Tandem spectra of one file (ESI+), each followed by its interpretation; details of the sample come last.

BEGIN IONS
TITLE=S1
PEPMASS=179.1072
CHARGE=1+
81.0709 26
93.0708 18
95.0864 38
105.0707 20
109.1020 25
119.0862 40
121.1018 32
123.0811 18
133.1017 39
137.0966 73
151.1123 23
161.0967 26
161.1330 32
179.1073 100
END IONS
Ion formula C11H15O2+; adduct and structure open. Class: Organooxygen compounds. Elutes at 616 s.
Fragment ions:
- 81.0709: C6H9+ (C5H6O2 lost)
- 93.0708: C7H9+ (C4H6O2 lost)
- 95.0864: C7H11+ (C4H4O2 lost)
- 105.0707: C8H9+ (C3H6O2 lost)
- 109.1020: C8H13+ (C3H2O2 lost)
- 119.0862: C9H11+ (C2H4O2 lost)
- 137.0966: C9H13O+ (C2H2O lost)
- 151.1123: C10H15O+ (CO lost)
- 161.0967: C11H13O+ (H2O lost)
- 179.1073: precursor

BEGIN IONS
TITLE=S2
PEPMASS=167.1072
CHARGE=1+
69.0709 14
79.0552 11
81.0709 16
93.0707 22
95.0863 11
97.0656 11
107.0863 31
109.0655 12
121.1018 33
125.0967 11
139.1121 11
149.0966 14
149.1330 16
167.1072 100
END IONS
Ion formula C10H15O2+; adduct and structure open. Elutes at 607 s.
Fragment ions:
- 69.0709: C5H9+ (C5H6O2 lost)
- 79.0552: C6H7+ (C4H8O2 lost)
- 81.0709: C6H9+ (C4H6O2 lost)
- 93.0707: C7H9+ (C3H6O2 lost)
- 95.0863: C7H11+ (C3H4O2 lost)
- 97.0656: C6H9O+ (C4H6O lost)
- 107.0863: C8H11+ (C2H4O2 lost)
- 109.0655: C7H9O+ (C3H6O lost)
- 125.0967: C8H13O+ (C2H2O lost)
- 139.1121: C9H15O+ (CO lost)
- 149.0966: C10H13O+ (H2O lost)
- 167.1072: precursor

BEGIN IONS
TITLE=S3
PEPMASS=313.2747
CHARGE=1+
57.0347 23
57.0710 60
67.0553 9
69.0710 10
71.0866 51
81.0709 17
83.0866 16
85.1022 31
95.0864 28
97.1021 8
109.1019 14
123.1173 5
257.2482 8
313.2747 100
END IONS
Ion formula C19H37O3+; adduct and structure open. Class: Glycerolipids. Elutes at 622 s.
Fragment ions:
- 57.0347: C3H5O+
- 57.0710: C4H9+
- 67.0553: C5H7+
- 69.0710: C5H9+
- 71.0866: C5H11+
- 81.0709: C6H9+
- 83.0866: C6H11+
- 85.1022: C6H13+
- 95.0864: C7H11+
- 97.1021: C7H13+
- 109.1019: C8H13+
- 123.1173: C9H15+ (C10H22O3 lost)
- 257.2482: C16H33O2+ (C3H4O lost)
- 313.2747: precursor

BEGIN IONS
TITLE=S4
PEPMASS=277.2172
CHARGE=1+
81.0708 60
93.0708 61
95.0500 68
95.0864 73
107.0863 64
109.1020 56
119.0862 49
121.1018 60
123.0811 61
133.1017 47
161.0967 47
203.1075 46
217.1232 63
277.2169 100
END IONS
Ion formula C18H29O2+; adduct and structure open. May be an in-source fragment. Elutes at 617 s.
Fragment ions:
- 81.0708: C6H9+ (C12H20O2 lost)
- 93.0708: C7H9+ (C11H20O2 lost)
- 95.0500: C6H7O+ (C12H22O lost)
- 95.0864: C7H11+ (C11H18O2 lost)
- 107.0863: C8H11+ (C10H18O2 lost)
- 109.1020: C8H13+ (C10H16O2 lost)
- 119.0862: C9H11+ (C9H18O2 lost)
- 161.0967: C11H13O+ (C7H16O lost)
- 277.2169: precursor

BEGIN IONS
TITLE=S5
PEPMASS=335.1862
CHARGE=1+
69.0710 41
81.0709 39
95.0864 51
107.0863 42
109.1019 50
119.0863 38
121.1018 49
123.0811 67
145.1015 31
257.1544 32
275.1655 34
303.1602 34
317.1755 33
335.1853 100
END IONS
Ion formula C19H27O5+; adduct and structure open. Elutes at 610 s.
Fragment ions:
- 69.0710: C5H9+
- 81.0709: C6H9+
- 95.0864: C7H11+
- 107.0863: C8H11+
- 109.1019: C8H13+
- 119.0863: C9H11+
- 145.1015: C11H13+ (C8H14O5 lost)
- 257.1544: C17H21O2+ (C2H6O3 lost)
- 275.1655: C17H23O3+ (C2H4O2 lost)
- 303.1602: C18H23O4+ (CH4O lost)
- 317.1755: C19H25O4+ (H2O lost)
- 335.1853: precursor

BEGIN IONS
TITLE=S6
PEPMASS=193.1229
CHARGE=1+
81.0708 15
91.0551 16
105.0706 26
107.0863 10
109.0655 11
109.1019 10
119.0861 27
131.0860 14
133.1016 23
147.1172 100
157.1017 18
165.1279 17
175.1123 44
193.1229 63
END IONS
Ion formula C12H17O2+; adduct and structure open. Elutes at 606 s.
Fragment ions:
- 81.0708: C6H9+ (C6H8O2 lost)
- 91.0551: C7H7+ (C5H10O2 lost)
- 105.0706: C8H9+ (C4H8O2 lost)
- 107.0863: C8H11+ (C4H6O2 lost)
- 109.0655: C7H9O+ (C5H8O lost)
- 109.1019: C8H13+ (C4H4O2 lost)
- 119.0861: C9H11+ (C3H6O2 lost)
- 131.0860: C10H11+ (C2H6O2 lost)
- 147.1172: C11H15+ (CH2O2 lost)
- 157.1017: C12H13+ (2 H2O lost)
- 165.1279: C11H17O+ (CO lost)
- 175.1123: C12H15O+ (H2O lost)
- 193.1229: precursor

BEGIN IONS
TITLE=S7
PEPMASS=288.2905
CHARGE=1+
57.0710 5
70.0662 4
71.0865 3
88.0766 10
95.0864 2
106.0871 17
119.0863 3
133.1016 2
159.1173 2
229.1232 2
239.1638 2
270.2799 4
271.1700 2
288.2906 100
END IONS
Ion formula C17H38NO2+; adduct and structure open. Elutes at 608 s.
Fragment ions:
- 57.0710: C4H9+
- 71.0865: C5H11+
- 95.0864: C7H11+ (C10H27NO2 lost)
- 270.2799: C17H36NO+ (H2O lost)
- 288.2906: precursor

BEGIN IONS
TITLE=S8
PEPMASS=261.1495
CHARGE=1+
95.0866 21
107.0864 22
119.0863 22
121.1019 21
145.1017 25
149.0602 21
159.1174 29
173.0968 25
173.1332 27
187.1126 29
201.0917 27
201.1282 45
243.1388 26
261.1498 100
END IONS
Ion formula C16H21O3+; adduct and structure open. Elutes at 622 s.
Fragment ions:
- 95.0866: C7H11+ (C9H10O3 lost)
- 107.0864: C8H11+ (C8H10O3 lost)
- 119.0863: C9H11+ (C7H10O3 lost)
- 145.1017: C11H13+ (C5H8O3 lost)
- 149.0602: C9H9O2+ (C7H12O lost)
- 159.1174: C12H15+ (C4H6O3 lost)
- 173.0968: C12H13O+ (C4H8O2 lost)
- 173.1332: C13H17+ (C3H4O3 lost)
- 187.1126: C13H15O+ (C3H6O2 lost)
- 201.0917: C13H13O2+ (C3H8O lost)
- 201.1282: C14H17O+ (C2H4O2 lost)
- 243.1388: C16H19O2+ (H2O lost)
- 261.1498: precursor

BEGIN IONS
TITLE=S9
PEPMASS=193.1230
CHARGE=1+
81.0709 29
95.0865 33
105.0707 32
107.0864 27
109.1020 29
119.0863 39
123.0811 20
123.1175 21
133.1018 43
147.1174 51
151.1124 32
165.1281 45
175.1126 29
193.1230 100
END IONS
Ion formula C12H17O2+; adduct and structure open. Elutes at 623 s.
Fragment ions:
- 81.0709: C6H9+ (C6H8O2 lost)
- 95.0865: C7H11+ (C5H6O2 lost)
- 105.0707: C8H9+ (C4H8O2 lost)
- 107.0864: C8H11+ (C4H6O2 lost)
- 109.1020: C8H13+ (C4H4O2 lost)
- 119.0863: C9H11+ (C3H6O2 lost)
- 123.1175: C9H15+ (C3H2O2 lost)
- 147.1174: C11H15+ (CH2O2 lost)
- 151.1124: C10H15O+ (C2H2O lost)
- 165.1281: C11H17O+ (CO lost)
- 175.1126: C12H15O+ (H2O lost)
- 193.1230: precursor

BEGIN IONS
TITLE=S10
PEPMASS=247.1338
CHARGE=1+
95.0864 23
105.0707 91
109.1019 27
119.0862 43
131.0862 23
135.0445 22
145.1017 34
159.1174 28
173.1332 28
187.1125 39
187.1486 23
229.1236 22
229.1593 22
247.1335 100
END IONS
Ion formula C15H19O3+; adduct and structure open. Elutes at 609 s.
Fragment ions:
- 95.0864: C7H11+ (C8H8O3 lost)
- 105.0707: C8H9+ (C7H10O3 lost)
- 109.1019: C8H13+ (C7H6O3 lost)
- 119.0862: C9H11+ (C6H8O3 lost)
- 131.0862: C10H11+ (C5H8O3 lost)
- 135.0445: C8H7O2+ (C7H12O lost)
- 145.1017: C11H13+ (C4H6O3 lost)
- 159.1174: C12H15+ (C3H4O3 lost)
- 173.1332: C13H17+ (C2H2O3 lost)
- 187.1125: C13H15O+ (C2H4O2 lost)
- 229.1236: C15H17O2+ (H2O lost)
- 247.1335: precursor

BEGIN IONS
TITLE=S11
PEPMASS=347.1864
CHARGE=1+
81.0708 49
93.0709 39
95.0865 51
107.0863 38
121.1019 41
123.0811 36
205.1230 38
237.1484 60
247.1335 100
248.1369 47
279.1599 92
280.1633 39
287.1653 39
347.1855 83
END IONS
Ion formula C20H27O5+; adduct and structure open. Elutes at 611 s.
Fragment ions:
- 81.0708: C6H9+
- 93.0709: C7H9+
- 95.0865: C7H11+
- 107.0863: C8H11+
- 205.1230: C13H17O2+ (C7H10O3 lost)
- 237.1484: C14H21O3+ (C6H6O2 lost)
- 247.1335: C15H19O3+ (C5H8O2 lost)
- 279.1599: C16H23O4+ (C4H4O lost)
- 287.1653: C18H23O3+ (C2H4O2 lost)
- 347.1855: precursor

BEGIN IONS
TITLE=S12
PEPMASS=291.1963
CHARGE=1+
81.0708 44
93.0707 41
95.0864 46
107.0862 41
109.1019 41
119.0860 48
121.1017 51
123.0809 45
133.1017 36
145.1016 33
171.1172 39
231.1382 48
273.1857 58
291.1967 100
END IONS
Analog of 1,7,7-Trimethyl-1,2,3,3a,5a,6,7,8-Octahydrocyclopenta[c]pentalene-4-Carboxylic Acid (CC1CCC2C(C(=O)O)=CC3CC(C)(C)CC132); mass difference +56.0262, +C3H4O. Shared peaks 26, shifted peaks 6. So [M+H]+ of C18H26O3. Treat the relationship as a lead only. Elutes at 607 s.
Fragment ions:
- 81.0708: C6H9+
- 93.0707: C7H9+ (C11H18O3 lost)
- 95.0864: C7H11+ (C11H16O3 lost)
- 107.0862: C8H11+ (C10H16O3 lost)
- 109.1019: C8H13+ (C10H14O3 lost)
- 119.0860: C9H11+ (C9H16O3 lost)
- 145.1016: C11H13+ (C7H14O3 lost)
- 171.1172: C13H15+ (C5H12O3 lost)
- 231.1382: C15H19O2+ (C3H8O lost)
- 273.1857: C18H25O2+ (H2O lost)
- 291.1967: precursor

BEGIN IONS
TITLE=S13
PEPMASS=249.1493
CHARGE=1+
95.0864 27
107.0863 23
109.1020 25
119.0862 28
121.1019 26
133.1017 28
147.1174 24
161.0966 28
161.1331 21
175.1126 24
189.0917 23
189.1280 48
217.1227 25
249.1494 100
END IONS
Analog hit: Walleminone | C=C1CC(O)C(O)C(C)C(=O)CC2C1CC2(C)C | [M+H-H2O]+ | delta +13.9793 | +O -H2. 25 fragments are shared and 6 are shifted. That gives C15H21O3+. The link is tentative. Elutes at 621 s.
Fragment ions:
- 95.0864: C7H11+ (C8H10O3 lost)
- 107.0863: C8H11+ (C7H10O3 lost)
- 109.1020: C8H13+ (C7H8O3 lost)
- 119.0862: C9H11+ (C6H10O3 lost)
- 147.1174: C11H15+ (C4H6O3 lost)
- 161.0966: C11H13O+ (C4H8O2 lost)
- 161.1331: C12H17+ (C3H4O3 lost)
- 175.1126: C12H15O+ (C3H6O2 lost)
- 189.0917: C12H13O2+ (C3H8O lost)
- 189.1280: C13H17O+ (C2H4O2 lost)
- 249.1494: precursor

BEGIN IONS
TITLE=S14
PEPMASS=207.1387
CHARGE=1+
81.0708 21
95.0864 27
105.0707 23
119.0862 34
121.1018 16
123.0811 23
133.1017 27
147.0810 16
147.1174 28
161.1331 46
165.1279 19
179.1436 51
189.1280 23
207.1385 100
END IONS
Ion formula C13H19O2+; adduct and structure open. Elutes at 625 s.
Fragment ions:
- 81.0708: C6H9+ (C7H10O2 lost)
- 95.0864: C7H11+ (C6H8O2 lost)
- 105.0707: C8H9+ (C5H10O2 lost)
- 119.0862: C9H11+ (C4H8O2 lost)
- 147.0810: C10H11O+ (C3H8O lost)
- 147.1174: C11H15+ (C2H4O2 lost)
- 161.1331: C12H17+ (CH2O2 lost)
- 165.1279: C11H17O+ (C2H2O lost)
- 179.1436: C12H19O+ (CO lost)
- 189.1280: C13H17O+ (H2O lost)
- 207.1385: precursor

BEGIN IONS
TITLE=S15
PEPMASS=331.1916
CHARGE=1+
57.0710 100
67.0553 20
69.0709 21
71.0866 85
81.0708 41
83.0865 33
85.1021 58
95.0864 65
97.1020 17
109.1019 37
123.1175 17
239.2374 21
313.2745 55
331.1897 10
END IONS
Ion formula C20H27O4+; adduct and structure open. Elutes at 617 s.
Fragment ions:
- 57.0710: C4H9+
- 67.0553: C5H7+
- 69.0709: C5H9+
- 71.0866: C5H11+
- 81.0708: C6H9+
- 83.0865: C6H11+
- 85.1021: C6H13+
- 95.0864: C7H11+
- 97.1020: C7H13+
- 109.1019: C8H13+
- 123.1175: C9H15+
- 331.1897: precursor

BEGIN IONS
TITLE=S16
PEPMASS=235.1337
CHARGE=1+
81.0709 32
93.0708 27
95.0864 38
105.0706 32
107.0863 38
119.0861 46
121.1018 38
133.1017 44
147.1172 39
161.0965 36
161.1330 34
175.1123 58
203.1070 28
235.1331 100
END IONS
Ion formula C14H19O3+; adduct and structure open. Elutes at 609 s.
Fragment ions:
- 81.0709: C6H9+ (C8H10O3 lost)
- 93.0708: C7H9+ (C7H10O3 lost)
- 95.0864: C7H11+ (C7H8O3 lost)
- 105.0706: C8H9+ (C6H10O3 lost)
- 107.0863: C8H11+ (C6H8O3 lost)
- 119.0861: C9H11+ (C5H8O3 lost)
- 147.1172: C11H15+ (C3H4O3 lost)
- 161.0965: C11H13O+ (C3H6O2 lost)
- 161.1330: C12H17+ (C2H2O3 lost)
- 175.1123: C12H15O+ (C2H4O2 lost)
- 203.1070: C13H15O2+ (CH4O lost)
- 235.1331: precursor

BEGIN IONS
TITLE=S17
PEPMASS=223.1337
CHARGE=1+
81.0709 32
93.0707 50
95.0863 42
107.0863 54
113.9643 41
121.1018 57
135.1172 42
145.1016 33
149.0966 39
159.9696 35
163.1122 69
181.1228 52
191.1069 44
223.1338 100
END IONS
Ion formula C13H19O3+; adduct and structure open. Elutes at 610 s.
Fragment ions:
- 81.0709: C6H9+ (C7H10O3 lost)
- 93.0707: C7H9+ (C6H10O3 lost)
- 95.0863: C7H11+ (C6H8O3 lost)
- 107.0863: C8H11+ (C5H8O3 lost)
- 135.1172: C10H15+ (C3H4O3 lost)
- 145.1016: C11H13+ (C2H6O3 lost)
- 149.0966: C10H13O+ (C3H6O2 lost)
- 163.1122: C11H15O+ (C2H4O2 lost)
- 181.1228: C11H17O2+ (C2H2O lost)
- 191.1069: C12H15O2+ (CH4O lost)
- 223.1338: precursor

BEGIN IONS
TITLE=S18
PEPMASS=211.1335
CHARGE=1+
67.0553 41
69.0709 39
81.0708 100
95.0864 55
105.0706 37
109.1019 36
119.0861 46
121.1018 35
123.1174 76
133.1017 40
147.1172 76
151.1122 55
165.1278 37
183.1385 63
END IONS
Ion formula C12H19O3+; adduct and structure open. Elutes at 614 s.
Fragment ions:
- 67.0553: C5H7+ (C7H12O3 lost)
- 69.0709: C5H9+ (C7H10O3 lost)
- 81.0708: C6H9+ (C6H10O3 lost)
- 95.0864: C7H11+ (C5H8O3 lost)
- 105.0706: C8H9+ (C4H10O3 lost)
- 109.1019: C8H13+ (C4H6O3 lost)
- 119.0861: C9H11+ (C3H8O3 lost)
- 123.1174: C9H15+ (C3H4O3 lost)
- 147.1172: C11H15+ (CH2O2 + H2O lost)
- 151.1122: C10H15O+ (C2H4O2 lost)
- 165.1278: C11H17O+ (CH2O2 lost)
- 183.1385: C11H19O2+ (CO lost)

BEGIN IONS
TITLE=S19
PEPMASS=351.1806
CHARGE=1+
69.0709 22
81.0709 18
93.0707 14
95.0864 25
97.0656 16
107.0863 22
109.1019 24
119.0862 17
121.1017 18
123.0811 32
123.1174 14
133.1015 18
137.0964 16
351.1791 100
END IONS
Ion formula C19H27O6+; adduct and structure open. Another ion of the same compound would help confirm this. Elutes at 608 s.
Fragment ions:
- 69.0709: C5H9+
- 81.0709: C6H9+
- 93.0707: C7H9+
- 95.0864: C7H11+
- 97.0656: C6H9O+
- 107.0863: C8H11+
- 109.1019: C8H13+
- 119.0862: C9H11+
- 123.1174: C9H15+
- 137.0964: C9H13O+
- 351.1791: precursor

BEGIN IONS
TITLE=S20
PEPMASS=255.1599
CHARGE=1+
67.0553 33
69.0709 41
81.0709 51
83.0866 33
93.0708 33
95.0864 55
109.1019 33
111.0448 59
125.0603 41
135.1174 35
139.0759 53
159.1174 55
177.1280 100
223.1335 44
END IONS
Ion formula C14H23O4+; adduct and structure open. Elutes at 620 s.
Fragment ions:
- 67.0553: C5H7+ (C9H16O4 lost)
- 69.0709: C5H9+ (C9H14O4 lost)
- 81.0709: C6H9+ (C8H14O4 lost)
- 83.0866: C6H11+ (C8H12O4 lost)
- 93.0708: C7H9+ (C7H14O4 lost)
- 95.0864: C7H11+ (C7H12O4 lost)
- 109.1019: C8H13+ (C6H10O4 lost)
- 111.0448: C6H7O2+ (C8H16O2 lost)
- 125.0603: C7H9O2+ (C7H14O2 lost)
- 135.1174: C10H15+ (C4H8O4 lost)
- 139.0759: C8H11O2+ (C6H12O2 lost)
- 159.1174: C12H15+ (C2H8O4 lost)
- 177.1280: C12H17O+ (C2H6O3 lost)
- 223.1335: C13H19O3+ (CH4O lost)

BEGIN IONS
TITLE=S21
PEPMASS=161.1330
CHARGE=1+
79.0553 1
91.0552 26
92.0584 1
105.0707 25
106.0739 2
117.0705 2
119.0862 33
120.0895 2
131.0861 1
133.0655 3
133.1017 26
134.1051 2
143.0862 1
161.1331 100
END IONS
Ion formula C12H17+; adduct and structure open. Elutes at 624 s.
Fragment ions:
- 91.0552: C7H7+ (C5H10 lost)
- 105.0707: C8H9+ (C4H8 lost)
- 117.0705: C9H9+ (C3H8 lost)
- 119.0862: C9H11+ (C3H6 lost)
- 161.1331: precursor
Structure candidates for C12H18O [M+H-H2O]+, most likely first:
- CC1(C)C2CC=C(C3(O)CC3)C1C2 0.13
- 2-ethenyl-6-ethylidenebicyclo[2.2.2]octan-2-ol, C=CC1(O)CC2CCC1C(=CC)C2 0.08
- none of these 0.79

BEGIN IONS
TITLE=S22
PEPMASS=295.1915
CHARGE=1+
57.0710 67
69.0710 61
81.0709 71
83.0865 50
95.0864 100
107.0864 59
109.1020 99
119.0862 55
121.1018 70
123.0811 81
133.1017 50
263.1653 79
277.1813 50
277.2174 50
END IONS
Ion formula C17H27O4+; adduct and structure open. Elutes at 613 s.
Fragment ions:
- 57.0710: C4H9+
- 69.0710: C5H9+
- 81.0709: C6H9+
- 83.0865: C6H11+
- 95.0864: C7H11+
- 107.0864: C8H11+ (C9H16O4 lost)
- 109.1020: C8H13+ (C9H14O4 lost)
- 119.0862: C9H11+ (C8H16O4 lost)
- 263.1653: C16H23O3+ (CH4O lost)
- 277.1813: C17H25O3+ (H2O lost)

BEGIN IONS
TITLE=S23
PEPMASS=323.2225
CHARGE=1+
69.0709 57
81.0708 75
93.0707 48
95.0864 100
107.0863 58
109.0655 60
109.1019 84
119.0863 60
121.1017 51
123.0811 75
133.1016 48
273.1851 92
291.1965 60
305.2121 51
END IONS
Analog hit: FA 18:3;O2 | [M+H-H2O]+ | delta +30.0106 | +CH2O. (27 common, 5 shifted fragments) That gives C19H31O4+. The scaffold is a hypothesis. Elutes at 612 s.
Fragment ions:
- 69.0709: C5H9+
- 81.0708: C6H9+
- 93.0707: C7H9+
- 95.0864: C7H11+
- 107.0863: C8H11+
- 109.0655: C7H9O+
- 109.1019: C8H13+
- 119.0863: C9H11+
- 305.2121: C19H29O3+ (H2O lost)

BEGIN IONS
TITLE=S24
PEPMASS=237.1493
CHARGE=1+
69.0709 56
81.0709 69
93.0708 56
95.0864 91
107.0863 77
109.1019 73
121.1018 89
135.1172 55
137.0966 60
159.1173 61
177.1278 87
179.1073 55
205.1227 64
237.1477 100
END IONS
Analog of Eremofortin B (C=C(C)C1CC2(C)C(=CC1=O)C1OC1C(O)C2C); mass difference -12.0000, -C. (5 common, 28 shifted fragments) That gives C14H20O3 ([M+H]+). The formula is firmer than the structure. Elutes at 628 s.
Fragment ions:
- 69.0709: C5H9+ (C9H12O3 lost)
- 81.0709: C6H9+ (C8H12O3 lost)
- 93.0708: C7H9+ (C7H12O3 lost)
- 95.0864: C7H11+ (C7H10O3 lost)
- 107.0863: C8H11+ (C6H10O3 lost)
- 109.1019: C8H13+ (C6H8O3 lost)
- 135.1172: C10H15+ (C4H6O3 lost)
- 137.0966: C9H13O+ (C5H8O2 lost)
- 159.1173: C12H15+ (C2H6O3 lost)
- 177.1278: C12H17O+ (C2H4O2 lost)
- 179.1073: C11H15O2+ (C3H6O lost)
- 237.1477: precursor

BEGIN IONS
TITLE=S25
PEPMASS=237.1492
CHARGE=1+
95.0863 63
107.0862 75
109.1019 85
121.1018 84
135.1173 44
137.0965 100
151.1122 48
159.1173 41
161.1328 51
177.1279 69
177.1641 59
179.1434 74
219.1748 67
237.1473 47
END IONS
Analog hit: Eremofortin B | C=C(C)C1CC2(C)C(=CC1=O)C1OC1C(O)C2C | [M+H]+ | delta -12.0000 | -C. 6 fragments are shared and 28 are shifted. Ion C14H21O3+, neutral C14H20O3. The scaffold is a hypothesis. Elutes at 605 s.
Fragment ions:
- 95.0863: C7H11+ (C7H10O3 lost)
- 107.0862: C8H11+ (C6H10O3 lost)
- 109.1019: C8H13+ (C6H8O3 lost)
- 135.1173: C10H15+ (C4H6O3 lost)
- 137.0965: C9H13O+ (C5H8O2 lost)
- 151.1122: C10H15O+ (C4H6O2 lost)
- 159.1173: C12H15+ (C2H6O3 lost)
- 161.1328: C12H17+ (C2H4O3 lost)
- 177.1279: C12H17O+ (C2H4O2 lost)
- 179.1434: C12H19O+ (C2H2O2 lost)
- 237.1473: precursor

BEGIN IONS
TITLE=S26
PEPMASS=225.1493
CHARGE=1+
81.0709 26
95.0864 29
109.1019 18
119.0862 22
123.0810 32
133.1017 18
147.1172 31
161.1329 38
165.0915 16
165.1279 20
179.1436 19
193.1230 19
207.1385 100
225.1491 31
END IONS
Likely formula C13H20O3 ([M+H]+, ion C13H21O3+). Elutes at 618 s.
Fragment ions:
- 81.0709: C6H9+ (C7H12O3 lost)
- 95.0864: C7H11+ (C6H10O3 lost)
- 109.1019: C8H13+ (C5H8O3 lost)
- 119.0862: C9H11+ (C4H10O3 lost)
- 147.1172: C11H15+ (C2H6O3 lost)
- 161.1329: C12H17+ (CH2O2 + H2O lost)
- 165.0915: C10H13O2+ (C3H8O lost)
- 165.1279: C11H17O+ (C2H4O2 lost)
- 179.1436: C12H19O+ (CH2O2 lost)
- 193.1230: C12H17O2+ (CH4O lost)
- 207.1385: C13H19O2+ (H2O lost)
- 225.1491: precursor

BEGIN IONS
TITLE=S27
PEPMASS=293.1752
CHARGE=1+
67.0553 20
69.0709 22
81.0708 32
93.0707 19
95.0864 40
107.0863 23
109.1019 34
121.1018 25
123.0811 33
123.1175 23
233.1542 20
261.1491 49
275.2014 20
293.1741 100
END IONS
Ion formula C17H25O4+; adduct and structure open. Elutes at 628 s.
Fragment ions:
- 67.0553: C5H7+
- 69.0709: C5H9+
- 81.0708: C6H9+
- 93.0707: C7H9+
- 95.0864: C7H11+ (C10H14O4 lost)
- 107.0863: C8H11+ (C9H14O4 lost)
- 109.1019: C8H13+ (C9H12O4 lost)
- 123.1175: C9H15+ (C8H10O4 lost)
- 233.1542: C15H21O2+ (C2H4O2 lost)
- 261.1491: C16H21O3+ (CH4O lost)
- 293.1741: precursor

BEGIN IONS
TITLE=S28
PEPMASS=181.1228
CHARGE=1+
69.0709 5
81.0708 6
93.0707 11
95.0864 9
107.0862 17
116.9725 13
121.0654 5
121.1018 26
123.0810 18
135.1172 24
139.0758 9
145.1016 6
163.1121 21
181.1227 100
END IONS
Ion formula C11H17O2+; adduct and structure open. Elutes at 610 s.
Fragment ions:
- 69.0709: C5H9+ (C6H8O2 lost)
- 81.0708: C6H9+ (C5H8O2 lost)
- 93.0707: C7H9+ (C4H8O2 lost)
- 95.0864: C7H11+ (C4H6O2 lost)
- 107.0862: C8H11+ (C3H6O2 lost)
- 121.0654: C8H9O+ (C3H8O lost)
- 135.1172: C10H15+ (CH2O2 lost)
- 139.0758: C8H11O2+ (C3H6 lost)
- 145.1016: C11H13+ (2 H2O lost)
- 163.1121: C11H15O+ (H2O lost)
- 181.1227: precursor

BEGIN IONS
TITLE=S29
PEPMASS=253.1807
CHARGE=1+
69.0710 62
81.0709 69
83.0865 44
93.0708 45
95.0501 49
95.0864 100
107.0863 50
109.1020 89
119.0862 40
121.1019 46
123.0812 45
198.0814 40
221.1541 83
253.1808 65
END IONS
Ion formula C15H25O3+; adduct and structure open. Elutes at 623 s.
Fragment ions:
- 69.0710: C5H9+ (C10H16O3 lost)
- 81.0709: C6H9+ (C9H16O3 lost)
- 83.0865: C6H11+ (C9H14O3 lost)
- 93.0708: C7H9+ (C8H16O3 lost)
- 95.0501: C6H7O+ (C9H18O2 lost)
- 95.0864: C7H11+ (C8H14O3 lost)
- 107.0863: C8H11+ (C7H14O3 lost)
- 109.1020: C8H13+ (C7H12O3 lost)
- 119.0862: C9H11+ (C6H14O3 lost)
- 221.1541: C14H21O2+ (CH4O lost)
- 253.1808: precursor

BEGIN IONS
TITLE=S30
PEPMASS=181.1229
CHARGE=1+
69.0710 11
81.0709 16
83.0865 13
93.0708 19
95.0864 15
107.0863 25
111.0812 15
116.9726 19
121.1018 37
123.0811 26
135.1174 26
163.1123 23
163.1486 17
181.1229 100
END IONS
Ion formula C11H17O2+; adduct and structure open. Elutes at 621 s.
Fragment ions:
- 69.0710: C5H9+ (C6H8O2 lost)
- 81.0709: C6H9+ (C5H8O2 lost)
- 83.0865: C6H11+ (C5H6O2 lost)
- 93.0708: C7H9+ (C4H8O2 lost)
- 95.0864: C7H11+ (C4H6O2 lost)
- 107.0863: C8H11+ (C3H6O2 lost)
- 111.0812: C7H11O+ (C4H6O lost)
- 135.1174: C10H15+ (CH2O2 lost)
- 163.1123: C11H15O+ (H2O lost)
- 181.1229: precursor

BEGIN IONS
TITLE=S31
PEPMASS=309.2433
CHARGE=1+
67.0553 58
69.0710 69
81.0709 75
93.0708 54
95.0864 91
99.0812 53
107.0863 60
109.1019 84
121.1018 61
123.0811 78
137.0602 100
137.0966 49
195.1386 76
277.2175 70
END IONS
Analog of FA 18:3;O; mass difference +14.0157, +CH2. 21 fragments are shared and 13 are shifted. That gives C19H32O3 ([M+H]+). The formula is firmer than the structure. Elutes at 627 s.
Fragment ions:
- 67.0553: C5H7+
- 69.0710: C5H9+
- 81.0709: C6H9+
- 93.0708: C7H9+
- 95.0864: C7H11+
- 99.0812: C6H11O+
- 107.0863: C8H11+
- 109.1019: C8H13+
- 137.0966: C9H13O+ (C10H20O2 lost)
- 277.2175: C18H29O2+ (CH4O lost)

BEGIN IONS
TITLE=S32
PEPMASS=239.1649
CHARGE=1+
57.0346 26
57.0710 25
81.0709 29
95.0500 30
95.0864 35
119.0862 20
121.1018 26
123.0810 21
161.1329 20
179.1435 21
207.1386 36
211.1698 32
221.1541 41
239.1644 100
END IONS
Ion formula C14H23O3+; adduct and structure open. Elutes at 627 s.
Fragment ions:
- 57.0346: C3H5O+ (C11H18O2 lost)
- 57.0710: C4H9+ (C10H14O3 lost)
- 81.0709: C6H9+ (C8H14O3 lost)
- 95.0500: C6H7O+ (C8H16O2 lost)
- 95.0864: C7H11+ (C7H12O3 lost)
- 119.0862: C9H11+ (C5H12O3 lost)
- 161.1329: C12H17+ (C2H6O3 lost)
- 179.1435: C12H19O+ (C2H4O2 lost)
- 207.1386: C13H19O2+ (CH4O lost)
- 211.1698: C13H23O2+ (CO lost)
- 221.1541: C14H21O2+ (H2O lost)
- 239.1644: precursor

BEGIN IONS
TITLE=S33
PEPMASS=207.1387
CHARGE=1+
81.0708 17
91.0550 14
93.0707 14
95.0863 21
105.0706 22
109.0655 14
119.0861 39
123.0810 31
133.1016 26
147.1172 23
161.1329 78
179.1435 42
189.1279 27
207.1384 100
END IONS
Ion formula C13H19O2+; adduct and structure open. Elutes at 613 s.
Fragment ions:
- 81.0708: C6H9+ (C7H10O2 lost)
- 91.0550: C7H7+ (C6H12O2 lost)
- 93.0707: C7H9+ (C6H10O2 lost)
- 95.0863: C7H11+ (C6H8O2 lost)
- 105.0706: C8H9+ (C5H10O2 lost)
- 109.0655: C7H9O+ (C6H10O lost)
- 119.0861: C9H11+ (C4H8O2 lost)
- 147.1172: C11H15+ (C2H4O2 lost)
- 161.1329: C12H17+ (CH2O2 lost)
- 179.1435: C12H19O+ (CO lost)
- 189.1279: C13H17O+ (H2O lost)
- 207.1384: precursor

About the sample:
Listed for the study as a whole: Synechococcus, environmental samples
Mass spectrometer: Q Exactive
Run details: method: Pos mode, MS2
Dataset: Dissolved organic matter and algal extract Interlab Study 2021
